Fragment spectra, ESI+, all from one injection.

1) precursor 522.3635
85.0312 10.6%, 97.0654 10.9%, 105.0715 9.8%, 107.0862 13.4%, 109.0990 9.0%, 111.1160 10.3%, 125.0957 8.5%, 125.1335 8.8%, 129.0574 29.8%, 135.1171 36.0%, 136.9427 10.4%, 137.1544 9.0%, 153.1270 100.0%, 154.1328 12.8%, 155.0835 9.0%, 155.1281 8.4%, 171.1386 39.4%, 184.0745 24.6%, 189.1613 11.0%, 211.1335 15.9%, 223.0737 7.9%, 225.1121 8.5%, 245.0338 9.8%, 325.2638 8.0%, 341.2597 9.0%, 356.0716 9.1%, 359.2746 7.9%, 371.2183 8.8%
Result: The ion is C26H52NO9+. Retention 445 s.
Annotated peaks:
225.1121 = C12H17O4+
223.0737 = C15H11O2+
211.1335 = C12H19O3+
184.0745 = C12H10NO+
171.1386 = C10H19O2+
153.1270 = C10H17O+
135.1171 = C10H15+
125.1335 = C9H17+
125.0957 = C8H13O+
111.1160 = C8H15+
107.0862 = C8H11+
97.0654 = C6H9O+

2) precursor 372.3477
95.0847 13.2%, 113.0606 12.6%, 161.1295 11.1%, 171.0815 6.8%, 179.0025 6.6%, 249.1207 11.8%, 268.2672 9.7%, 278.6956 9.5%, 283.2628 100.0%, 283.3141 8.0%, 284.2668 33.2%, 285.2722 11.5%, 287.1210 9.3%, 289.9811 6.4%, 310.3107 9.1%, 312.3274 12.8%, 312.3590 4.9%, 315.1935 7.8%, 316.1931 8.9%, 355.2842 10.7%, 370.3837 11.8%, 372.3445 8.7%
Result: The ion is C22H46NO3+. Retention 450 s.
Annotated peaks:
372.3445 = precursor
312.3274 = C20H42NO+ loss of C2H4O2
310.3107 = C20H40NO+ loss of C2H6O2
283.2628 = C18H35O2+ loss of C4H11NO
113.0606 = C6H9O2+
95.0847 = C7H11+

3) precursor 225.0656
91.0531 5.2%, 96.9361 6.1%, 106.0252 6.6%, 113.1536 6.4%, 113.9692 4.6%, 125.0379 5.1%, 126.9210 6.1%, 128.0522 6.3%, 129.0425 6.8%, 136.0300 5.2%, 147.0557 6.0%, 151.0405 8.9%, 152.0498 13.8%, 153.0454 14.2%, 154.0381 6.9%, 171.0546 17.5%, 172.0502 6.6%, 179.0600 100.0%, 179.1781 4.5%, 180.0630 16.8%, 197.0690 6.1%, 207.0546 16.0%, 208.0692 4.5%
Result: [M+H]+ of C13H8N2O2. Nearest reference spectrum phenazine-1-carboxylic acid, O=C(O)c1cccc2nc3ccccc3nc12; the fit is partial, so an isomer is as likely. Compound class: Organoheterocyclic compounds / Diazanaphthalenes. Retention 286 s.
Annotated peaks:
207.0546 = C13H7N2O+ loss of H2O
179.0600 = C12H7N2+ loss of CH2O2
171.0546 = C10H7N2O+ loss of C3H2O
152.0498 = C11H6N+ loss of C2H3NO2

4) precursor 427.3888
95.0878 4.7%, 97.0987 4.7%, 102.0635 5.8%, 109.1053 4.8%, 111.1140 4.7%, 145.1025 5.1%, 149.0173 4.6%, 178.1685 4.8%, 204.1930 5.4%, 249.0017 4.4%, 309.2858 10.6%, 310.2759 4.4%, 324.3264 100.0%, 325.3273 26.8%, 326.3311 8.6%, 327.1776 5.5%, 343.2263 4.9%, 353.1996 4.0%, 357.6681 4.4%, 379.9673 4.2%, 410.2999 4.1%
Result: Ion C25H51N2O3+, likely [M+H]+ of C25H50N2O3; structure open. Class: Carboxylic acids and derivatives. Retention 447 s.
Candidates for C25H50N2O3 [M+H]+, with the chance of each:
carboxymethyl-dimethyl-[3-(octadecanoylamino)propyl]azanium, CCCCCCCCCCCCCCCCCC(=O)NCCC[N+](C)(C)CC(=O)[O-] 0.43
CC(C)CCCCCCCCCCCCCCC(=O)NCCC[N+](C)(C)CC(=O)[O-] 0.08
not listed 0.49
Annotated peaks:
324.3264 = C21H42NO+
310.2759 = C19H36NO2+
145.1025 = C11H13+

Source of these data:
Study organism: Homo sapiens
Acquired on: maXis
Study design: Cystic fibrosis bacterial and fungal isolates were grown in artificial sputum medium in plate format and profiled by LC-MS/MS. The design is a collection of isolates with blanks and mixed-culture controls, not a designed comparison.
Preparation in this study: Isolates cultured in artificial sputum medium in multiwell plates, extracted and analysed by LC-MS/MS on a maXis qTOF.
Material: culture
Medium: artificial sputum medium
Dataset: CF Strains ASM Media
Accession: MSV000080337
